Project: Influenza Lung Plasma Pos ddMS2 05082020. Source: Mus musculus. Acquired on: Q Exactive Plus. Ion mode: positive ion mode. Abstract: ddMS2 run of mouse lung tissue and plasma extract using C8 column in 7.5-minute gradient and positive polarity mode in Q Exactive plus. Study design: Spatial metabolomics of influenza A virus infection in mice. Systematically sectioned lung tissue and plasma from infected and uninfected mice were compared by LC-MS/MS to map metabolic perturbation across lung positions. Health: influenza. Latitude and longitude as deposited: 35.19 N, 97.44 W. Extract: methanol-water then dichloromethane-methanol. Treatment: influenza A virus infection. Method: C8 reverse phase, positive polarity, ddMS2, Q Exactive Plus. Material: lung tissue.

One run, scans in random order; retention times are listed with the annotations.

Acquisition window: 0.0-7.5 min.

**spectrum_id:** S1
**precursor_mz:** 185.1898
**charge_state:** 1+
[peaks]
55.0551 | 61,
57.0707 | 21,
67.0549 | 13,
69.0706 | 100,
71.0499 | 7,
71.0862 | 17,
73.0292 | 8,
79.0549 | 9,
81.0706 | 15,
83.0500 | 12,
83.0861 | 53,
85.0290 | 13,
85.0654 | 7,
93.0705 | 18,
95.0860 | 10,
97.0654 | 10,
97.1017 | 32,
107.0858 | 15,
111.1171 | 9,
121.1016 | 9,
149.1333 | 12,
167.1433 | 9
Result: Ion C12H25O+, likely [M+H]+ of C12H24O; structure open. Estimated probability 0.95. RT 0.11 min.
Assigned peaks: 55.0551: C4H7+; 57.0707: C4H9+; 67.0549: C5H7+; 69.0706: C5H9+; 71.0499: C4H7O+; 71.0862: C5H11+; 81.0706: C6H9+; 83.0861: C6H11+; 85.0654: C5H9O+; 95.0860: C7H11+; 97.1017: C7H13+; 111.1171: C8H15+

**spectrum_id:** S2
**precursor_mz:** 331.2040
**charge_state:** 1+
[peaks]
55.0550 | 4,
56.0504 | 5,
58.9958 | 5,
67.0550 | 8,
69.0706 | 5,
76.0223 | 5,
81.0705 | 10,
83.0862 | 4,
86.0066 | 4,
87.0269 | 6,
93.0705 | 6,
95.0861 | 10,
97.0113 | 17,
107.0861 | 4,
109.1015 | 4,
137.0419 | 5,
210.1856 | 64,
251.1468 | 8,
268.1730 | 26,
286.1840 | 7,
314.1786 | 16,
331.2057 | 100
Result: Ion C16H31N2O3S+, likely [M+H]+ of C16H30N2O3S; structure open. Estimated probability 0.83. RT 2.46 min.
Assigned peaks: 55.0550: C4H7+; 56.0504: C3H6N+; 58.9958: C2H3S+; 67.0550: C5H7+; 69.0706: C5H9+; 76.0223: C2H6NS+; 81.0705: C6H9+; 83.0862: C6H11+; 86.0066: C3H4NS+; 87.0269: C4H7S+; 93.0705: C7H9+; 95.0861: C7H11+; 97.0113: C5H5S+; 107.0861: C8H11+; 109.1015: C8H13+; 137.0419: C8H9S+; 210.1856: C13H24NO+; 251.1468: C15H23OS+; 268.1730: C15H26NOS+; 286.1840: C15H28NO2S+; 314.1786: C16H28NO3S+; 331.2057: C16H31N2O3S+ precursor

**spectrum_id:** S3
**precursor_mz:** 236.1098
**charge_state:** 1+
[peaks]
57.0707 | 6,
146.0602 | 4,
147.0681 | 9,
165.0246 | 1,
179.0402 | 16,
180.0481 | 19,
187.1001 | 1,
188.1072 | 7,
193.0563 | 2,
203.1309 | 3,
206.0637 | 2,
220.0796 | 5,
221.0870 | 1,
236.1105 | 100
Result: Ion C13H18NOS+, likely [M+H]+ of C13H17NOS; structure open. Estimated probability 0.97. RT 2.92 min.
Assigned peaks: 57.0707: C4H9+; 146.0602: C9H8NO+; 147.0681: C9H9NO+•; 179.0402: C9H9NOS+•; 180.0481: C9H10NOS+; 188.1072: C12H14NO+; 193.0563: C10H11NOS+•; 203.1309: C13H17NO+•; 206.0637: C11H12NOS+; 220.0796: C12H14NOS+; 236.1105: C13H18NOS+ precursor

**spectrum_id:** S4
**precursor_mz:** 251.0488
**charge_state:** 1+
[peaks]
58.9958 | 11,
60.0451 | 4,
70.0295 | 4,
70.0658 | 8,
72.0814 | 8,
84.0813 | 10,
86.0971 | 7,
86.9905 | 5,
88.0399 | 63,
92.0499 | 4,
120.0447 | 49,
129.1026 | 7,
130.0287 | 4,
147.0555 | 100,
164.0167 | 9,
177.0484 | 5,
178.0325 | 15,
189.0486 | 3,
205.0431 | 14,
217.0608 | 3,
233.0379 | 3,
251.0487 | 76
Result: Ion C11H11N2O3S+, likely [M+H]+ of C11H10N2O3S; structure open. Estimated probability 0.97. RT 2.14 min.
Ranked candidates for C11H10N2O3S [M+H]+: O=C(O)C1CSC2(N1)C(=O)Nc1ccccc12: 26%; O=C(O)C1CSC2Nc3ccccc3C(=O)N21 (in silico): 9%; not listed: 65%
Assigned peaks: 58.9958: C2H3S+; 86.9905: C3H3OS+; 88.0399: C3H6NO2+; 120.0447: C7H6NO+; 147.0555: C8H7N2O+; 164.0167: C8H6NOS+; 177.0484: C9H9N2S+; 178.0325: C9H8NOS+; 205.0431: C10H9N2OS+; 251.0487: C11H11N2O3S+ precursor

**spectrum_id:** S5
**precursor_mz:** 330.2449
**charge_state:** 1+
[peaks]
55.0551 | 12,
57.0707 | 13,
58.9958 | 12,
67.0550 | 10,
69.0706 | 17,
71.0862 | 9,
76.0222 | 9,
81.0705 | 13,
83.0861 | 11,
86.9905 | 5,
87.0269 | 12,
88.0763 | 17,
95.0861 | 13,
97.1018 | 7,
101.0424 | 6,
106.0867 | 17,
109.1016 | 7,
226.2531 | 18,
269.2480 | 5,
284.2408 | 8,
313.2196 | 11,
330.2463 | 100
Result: Ion C18H36NO2S+, likely [M+H]+ of C18H35NO2S; structure open. Likely class: Carboxylic acids and derivatives. Estimated probability 0.95. RT 3.07 min.
Ranked candidates for C18H35NO2S [M+H]+: CCCCCCCCCCCCCCC1NC(C(=O)O)CS1 (in silico): 21%; not listed: 79%
Assigned peaks: 55.0551: C4H7+; 57.0707: C4H9+; 58.9958: C2H3S+; 67.0550: C5H7+; 69.0706: C5H9+; 71.0862: C5H11+; 76.0222: C2H6NS+; 81.0705: C6H9+; 83.0861: C6H11+; 86.9905: C3H3OS+; 87.0269: C4H7S+; 88.0763: C4H10NO+; 95.0861: C7H11+; 97.1018: C7H13+; 101.0424: C5H9S+; 106.0867: C4H12NO2+; 109.1016: C8H13+; 226.2531: C15H32N+; 269.2480: C17H33O2+; 284.2408: C17H34NS+; 330.2463: C18H36NO2S+ precursor

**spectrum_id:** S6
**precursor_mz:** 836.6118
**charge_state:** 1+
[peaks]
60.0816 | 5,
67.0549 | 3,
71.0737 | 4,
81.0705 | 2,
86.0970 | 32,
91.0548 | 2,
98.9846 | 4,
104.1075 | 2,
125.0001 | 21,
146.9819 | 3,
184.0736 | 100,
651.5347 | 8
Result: Ion formula C46H88NNaO8P+; adduct and structure open. Likely class: Glycerophospholipids. This ion alone may not settle the call. Estimated probability 0.91. RT 3.35 min.
Assigned peaks: 60.0816: C3H10N+; 86.0970: C5H12N+

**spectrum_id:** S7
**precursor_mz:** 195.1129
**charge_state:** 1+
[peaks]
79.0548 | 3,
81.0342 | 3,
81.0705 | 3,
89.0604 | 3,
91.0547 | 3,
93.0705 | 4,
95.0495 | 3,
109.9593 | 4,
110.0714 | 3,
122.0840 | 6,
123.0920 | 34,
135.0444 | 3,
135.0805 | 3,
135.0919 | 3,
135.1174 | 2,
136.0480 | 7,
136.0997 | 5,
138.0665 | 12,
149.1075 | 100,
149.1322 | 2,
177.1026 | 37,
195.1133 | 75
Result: Ion formula C10H15N2O2+; adduct and structure open. Estimated probability 0.97. RT 2.29 min.
Assigned peaks: 123.0920: C7H11N2+; 149.1075: C9H13N2+; 177.1026: C10H13N2O+; 195.1133: C10H15N2O2+ precursor

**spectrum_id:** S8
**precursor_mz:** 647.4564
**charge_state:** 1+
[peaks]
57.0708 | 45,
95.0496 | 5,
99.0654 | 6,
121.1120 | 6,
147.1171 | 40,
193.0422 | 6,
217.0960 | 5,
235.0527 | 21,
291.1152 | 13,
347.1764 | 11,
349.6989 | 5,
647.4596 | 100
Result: Ion C42H64O3P+, likely [M+H]+ of C42H63O3P; structure open. Likely class: Benzene and substituted derivatives. Estimated probability 0.92. RT 4.59 min.
Ranked candidates for C42H63O3P [M+H]+: Irgafos 168, CC(C)(C)c1ccc(OP(Oc2ccc(C(C)(C)C)cc2C(C)(C)C)Oc2ccc(C(C)(C)C)cc2C(C)(C)C)c(C(C)(C)C)c1: 30%; tris(3,5-ditert-butylphenyl) phosphite, CC(C)(C)c1cc(OP(Oc2cc(C(C)(C)C)cc(C(C)(C)C)c2)Oc2cc(C(C)(C)C)cc(C(C)(C)C)c2)cc(C(C)(C)C)c1: 7%; not listed: 63%
Assigned peaks: 57.0708: C4H9+; 147.1171: C11H15+; 235.0527: C12H12O3P+; 291.1152: C16H20O3P+; 647.4596: C42H64O3P+ precursor

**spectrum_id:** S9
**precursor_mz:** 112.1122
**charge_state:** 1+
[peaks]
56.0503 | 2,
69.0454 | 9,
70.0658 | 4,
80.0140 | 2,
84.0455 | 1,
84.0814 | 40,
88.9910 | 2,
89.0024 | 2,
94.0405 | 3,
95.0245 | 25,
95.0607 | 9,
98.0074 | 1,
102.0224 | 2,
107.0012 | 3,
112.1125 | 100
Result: Ion formula C7H14N+; adduct and structure open. Possibly formed in the source. Estimated probability 0.99. RT 0.32 min.
Assigned peaks: 56.0503: C3H6N+; 70.0658: C4H8N+; 84.0814: C5H10N+; 112.1125: C7H14N+ precursor

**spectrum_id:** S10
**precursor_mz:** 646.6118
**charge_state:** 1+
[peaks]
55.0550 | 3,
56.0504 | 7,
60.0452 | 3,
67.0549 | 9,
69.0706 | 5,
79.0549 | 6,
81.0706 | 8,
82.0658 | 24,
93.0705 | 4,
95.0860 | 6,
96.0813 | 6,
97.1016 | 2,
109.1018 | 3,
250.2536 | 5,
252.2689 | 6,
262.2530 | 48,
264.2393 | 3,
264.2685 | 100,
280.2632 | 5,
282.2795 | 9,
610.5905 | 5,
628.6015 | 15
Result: Level 3: Cer 42:3;O2 | C42H79NO3 | [M+H]+. RT 4.77 min.
Assigned peaks: 56.0504: C3H6N+; 67.0549: C5H7+; 69.0706: C5H9+; 79.0549: C6H7+; 81.0706: C6H9+; 82.0658: C5H8N+; 95.0860: C7H11+; 96.0813: C6H10N+; 250.2536: C17H32N+; 252.2689: C17H34N+; 262.2530: C18H32N+; 282.2795: C18H36NO+

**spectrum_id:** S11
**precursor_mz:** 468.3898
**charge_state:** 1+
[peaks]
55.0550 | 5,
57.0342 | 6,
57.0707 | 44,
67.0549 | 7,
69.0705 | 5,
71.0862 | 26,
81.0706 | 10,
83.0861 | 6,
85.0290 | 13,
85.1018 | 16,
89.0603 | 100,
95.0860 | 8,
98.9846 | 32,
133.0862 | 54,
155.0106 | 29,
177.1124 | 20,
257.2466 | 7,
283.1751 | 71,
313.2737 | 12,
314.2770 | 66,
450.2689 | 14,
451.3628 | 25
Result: Ion C24H54NO7+, likely [M+NH4]+ of C24H50O7; structure open. Likely class: Organooxygen compounds. Estimated probability 0.93. RT 3.13 min.
Ranked candidates for C24H50O7 [M+NH4]+: Hexaethylene glycol monododecyl ether, CCCCCCCCCCCCOCCOCCOCCOCCOCCOCCO: 46%; not listed: 54%
Assigned peaks: 55.0550: C4H7+; 57.0342: C3H5O+; 57.0707: C4H9+; 67.0549: C5H7+; 69.0705: C5H9+; 71.0862: C5H11+; 81.0706: C6H9+; 83.0861: C6H11+; 85.0290: C4H5O2+; 85.1018: C6H13+; 95.0860: C7H11+

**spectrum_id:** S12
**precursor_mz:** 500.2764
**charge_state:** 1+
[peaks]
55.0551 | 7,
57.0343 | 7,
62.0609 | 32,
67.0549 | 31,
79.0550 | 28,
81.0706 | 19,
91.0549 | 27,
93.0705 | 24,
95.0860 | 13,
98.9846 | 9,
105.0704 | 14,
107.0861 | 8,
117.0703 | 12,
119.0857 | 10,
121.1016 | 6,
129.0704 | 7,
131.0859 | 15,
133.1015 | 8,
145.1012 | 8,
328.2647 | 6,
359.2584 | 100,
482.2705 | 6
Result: LPE 20:5, C25H42NO7P, [M+H]+; lysophosphatidylethanolamine by its class-specific fragments. RT 2.85 min.
Assigned peaks: 55.0551: C4H7+; 57.0343: C3H5O+; 62.0609: C2H8NO+; 67.0549: C5H7+; 79.0550: C6H7+; 81.0706: C6H9+; 91.0549: C7H7+; 93.0705: C7H9+; 95.0860: C7H11+; 98.9846: H4O4P+; 105.0704: C8H9+; 107.0861: C8H11+; 117.0703: C9H9+; 119.0857: C9H11+; 121.1016: C9H13+; 129.0704: C10H9+; 131.0859: C10H11+; 133.1015: C10H13+; 145.1012: C11H13+; 328.2647: C22H34NO+; 359.2584: C23H35O3+; 482.2705: C25H41NO6P+

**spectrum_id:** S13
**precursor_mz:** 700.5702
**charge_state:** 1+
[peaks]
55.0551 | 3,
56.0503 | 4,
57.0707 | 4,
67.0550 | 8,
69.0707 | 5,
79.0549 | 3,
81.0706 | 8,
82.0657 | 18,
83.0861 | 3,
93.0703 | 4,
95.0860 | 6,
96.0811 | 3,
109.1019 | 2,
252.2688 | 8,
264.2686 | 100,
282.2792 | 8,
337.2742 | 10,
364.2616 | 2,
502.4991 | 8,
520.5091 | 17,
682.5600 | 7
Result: [M+H]+ of HexCer 18:1;O2/16:0, C40H77NO8 (rule-based lipid annotation). RT 3.74 min.
Assigned peaks: 57.0707: C4H9+; 67.0550: C5H7+; 69.0707: C5H9+; 81.0706: C6H9+; 82.0657: C5H8N+; 95.0860: C7H11+; 252.2688: C17H34N+; 282.2792: C18H36NO+; 337.2742: C21H37O3+; 502.4991: C34H64NO+; 520.5091: C34H66NO2+

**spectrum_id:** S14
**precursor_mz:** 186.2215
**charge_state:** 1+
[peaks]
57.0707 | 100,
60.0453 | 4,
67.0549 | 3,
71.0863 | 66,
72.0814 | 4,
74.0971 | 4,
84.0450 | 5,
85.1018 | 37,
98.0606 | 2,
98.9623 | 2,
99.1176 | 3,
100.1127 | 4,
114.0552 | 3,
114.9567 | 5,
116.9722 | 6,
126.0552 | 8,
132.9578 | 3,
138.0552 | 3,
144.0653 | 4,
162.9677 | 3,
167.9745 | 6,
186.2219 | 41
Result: Ion formula C12H28N+; adduct and structure open. Likely class: Organonitrogen compounds. Estimated probability 1.00. RT 2.59 min.
Assigned peaks: 57.0707: C4H9+; 71.0863: C5H11+; 74.0971: C4H12N+; 85.1018: C6H13+; 100.1127: C6H14N+; 186.2219: C12H28N+ precursor

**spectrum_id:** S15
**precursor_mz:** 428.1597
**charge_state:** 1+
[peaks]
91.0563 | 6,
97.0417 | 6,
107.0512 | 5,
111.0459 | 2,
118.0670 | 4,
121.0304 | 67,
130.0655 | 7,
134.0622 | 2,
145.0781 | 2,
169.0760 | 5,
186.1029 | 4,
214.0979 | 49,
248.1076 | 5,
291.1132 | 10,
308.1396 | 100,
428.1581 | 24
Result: Ion formula C25H22N3O4+; adduct and structure open. Estimated probability 0.96. RT 2.64 min.
Assigned peaks: 130.0655: C9H8N+; 169.0760: C11H9N2+; 186.1029: C11H12N3+; 214.0979: C12H12N3O+; 248.1076: C17H14NO+; 291.1132: C18H15N2O2+; 308.1396: C18H18N3O2+; 428.1581: C25H22N3O4+ precursor
